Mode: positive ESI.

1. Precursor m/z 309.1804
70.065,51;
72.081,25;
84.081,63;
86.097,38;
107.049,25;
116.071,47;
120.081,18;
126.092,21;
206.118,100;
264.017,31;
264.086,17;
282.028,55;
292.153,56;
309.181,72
Composition C16H25N2O4+; not identified further. (p = 0.98). RT = 93 s.
Fragment ions: 70.065 C4H8N+; 72.081 C4H10N+; 84.081 C5H10N+; 86.097 C5H12N+; 107.049 C7H7O+; 116.071 C5H10NO2+; 120.081 C8H10N+; 126.092 C7H12NO+; 206.118 C12H16NO2+; 292.153 C16H22NO4+ (NH3 lost); 309.181 C16H25N2O4+ (precursor)

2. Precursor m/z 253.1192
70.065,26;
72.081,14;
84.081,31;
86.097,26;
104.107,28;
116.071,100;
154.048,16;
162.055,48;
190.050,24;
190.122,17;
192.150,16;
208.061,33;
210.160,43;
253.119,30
Composition C12H17N2O4+; not identified further. (p = 0.99). RT = 96 s.
Fragment ions: 70.065 C4H8N+; 72.081 C4H10N+; 84.081 C5H10N+; 86.097 C5H12N+; 116.071 C5H10NO2+; 162.055 C9H8NO2+ (C3H9NO2 lost); 190.050 C10H8NO3+ (C2H9NO lost); 208.061 C10H10NO4+ (C2H7N lost); 253.119 C12H17N2O4+ (precursor)

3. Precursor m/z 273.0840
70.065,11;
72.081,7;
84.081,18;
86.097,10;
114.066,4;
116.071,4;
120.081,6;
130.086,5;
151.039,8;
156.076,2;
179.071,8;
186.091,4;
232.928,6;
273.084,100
Composition C12H14N2NaO4+; not identified further. This ion alone may not settle the call. (p = 0.91). RT = 86 s.
Fragment ions: 70.065 C4H8N+; 72.081 C4H10N+; 84.081 C5H10N+; 116.071 C5H10NO2+; 120.081 C8H10N+; 130.086 C6H12NO2+; 151.039 C8H7O3+; 179.071 C10H11O3+ (C2H3N2NaO lost); 186.091 C12H12NO+ (H2NNaO3 lost); 273.084 C12H14N2NaO4+ (precursor)

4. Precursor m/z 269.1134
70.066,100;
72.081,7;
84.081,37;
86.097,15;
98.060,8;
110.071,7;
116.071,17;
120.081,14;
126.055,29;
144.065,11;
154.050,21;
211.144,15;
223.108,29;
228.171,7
C12H17N2O5+; most likely C12H16N2O5 as [M+H]+. No structure assigned. Likely class: Carboxylic acids and derivatives. (p = 0.92). RT = 84 s.
Fragment ions: 70.066 C4H8N+; 72.081 C4H10N+; 84.081 C5H10N+; 86.097 C5H12N+; 98.060 C5H8NO+; 116.071 C5H10NO2+; 120.081 C8H10N+; 126.055 C6H8NO2+; 144.065 C6H10NO3+; 154.050 C7H8NO3+; 223.108 C11H15N2O3+ (CH2O2 lost)

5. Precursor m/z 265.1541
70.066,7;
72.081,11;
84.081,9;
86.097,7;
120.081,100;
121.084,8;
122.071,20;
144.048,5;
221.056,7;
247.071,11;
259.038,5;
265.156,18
Level 3: C14H20N2O3 | [M+H]+ | Phenylalanylvaline or isomer | CC(C)C(NC(=O)C(N)Cc1ccccc1)C(=O)O. Class: Organic acids and derivatives / Carboxylic acids and derivatives. RT = 91 s.
Fragment ions: 70.066 C4H8N+; 72.081 C4H10N+; 84.081 C5H10N+; 86.097 C5H12N+; 120.081 C8H10N+; 265.156 C14H21N2O3+ (precursor)

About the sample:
Species: Mus musculus
Instrument: Q Exactive
Preparation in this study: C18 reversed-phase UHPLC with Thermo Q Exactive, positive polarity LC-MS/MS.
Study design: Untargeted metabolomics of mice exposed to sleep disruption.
This injection: strain: C57BL/6N; treatment: sleep disruption (group not specified); method: C18 reversed-phase UHPLC, positive mode, Q Exactive
Project: ONR MouseStudy
